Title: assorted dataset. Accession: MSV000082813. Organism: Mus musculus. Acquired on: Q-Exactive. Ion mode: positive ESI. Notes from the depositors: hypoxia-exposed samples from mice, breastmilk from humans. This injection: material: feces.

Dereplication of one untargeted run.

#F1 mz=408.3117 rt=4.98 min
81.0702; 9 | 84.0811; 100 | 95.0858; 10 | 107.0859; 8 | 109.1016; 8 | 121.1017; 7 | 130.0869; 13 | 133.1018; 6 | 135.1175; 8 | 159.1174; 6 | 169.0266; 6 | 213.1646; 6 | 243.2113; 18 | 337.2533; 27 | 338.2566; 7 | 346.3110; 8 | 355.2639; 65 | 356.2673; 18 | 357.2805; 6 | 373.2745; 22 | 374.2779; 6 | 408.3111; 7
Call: Composition C24H42NO4+; not identified further. (p = 1.00).
Fragment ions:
  81.0702: C6H9+
  95.0858: C7H11+
  107.0859: C8H11+
  109.1016: C8H13+
  135.1175: C10H15+
  159.1174: C12H15+
  213.1646: C16H21+
  243.2113: C18H27+
  337.2533: C24H33O+
  346.3110: C23H40NO+
  355.2639: C24H35O2+
  373.2745: C24H37O3+
  408.3111: C24H42NO4+ (precursor)

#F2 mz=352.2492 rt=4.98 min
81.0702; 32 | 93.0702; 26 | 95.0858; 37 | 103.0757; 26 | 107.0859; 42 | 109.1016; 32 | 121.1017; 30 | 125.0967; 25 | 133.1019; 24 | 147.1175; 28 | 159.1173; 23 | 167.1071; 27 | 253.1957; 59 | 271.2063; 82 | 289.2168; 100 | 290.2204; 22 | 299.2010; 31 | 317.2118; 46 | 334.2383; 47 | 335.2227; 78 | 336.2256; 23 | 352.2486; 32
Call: Composition C20H34NO4+; not identified further. (p = 1.00).
Fragment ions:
  81.0702: C6H9+
  93.0702: C7H9+
  95.0858: C7H11+
  103.0757: C5H11O2+
  107.0859: C8H11+
  109.1016: C8H13+
  125.0967: C8H13O+
  147.1175: C11H15+
  159.1173: C12H15+
  167.1071: C10H15O2+
  253.1957: C19H25+
  271.2063: C19H27O+
  289.2168: C19H29O2+
  299.2010: C20H27O2+
  317.2118: C20H29O3+
  334.2383: C20H32NO3+
  335.2227: C20H31O4+
  352.2486: C20H34NO4+ (precursor)

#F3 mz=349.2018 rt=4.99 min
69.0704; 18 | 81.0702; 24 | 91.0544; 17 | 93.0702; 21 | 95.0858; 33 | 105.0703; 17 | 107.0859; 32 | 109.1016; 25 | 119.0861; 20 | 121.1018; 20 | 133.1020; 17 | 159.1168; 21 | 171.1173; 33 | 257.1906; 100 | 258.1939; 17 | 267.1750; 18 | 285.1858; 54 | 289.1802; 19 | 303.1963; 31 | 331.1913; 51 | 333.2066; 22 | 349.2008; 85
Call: Composition C20H29O5+; not identified further. (p = 1.00).
Fragment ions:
  69.0704: C5H9+
  81.0702: C6H9+
  91.0544: C7H7+
  93.0702: C7H9+
  95.0858: C7H11+
  105.0703: C8H9+
  107.0859: C8H11+
  109.1016: C8H13+
  119.0861: C9H11+
  159.1168: C12H15+
  171.1173: C13H15+
  257.1906: C18H25O+
  267.1750: C19H23O+
  285.1858: C19H25O2+
  289.1802: C18H25O3+
  303.1963: C19H27O3+
  331.1913: C20H27O4+
  349.2008: C20H29O5+ (precursor)
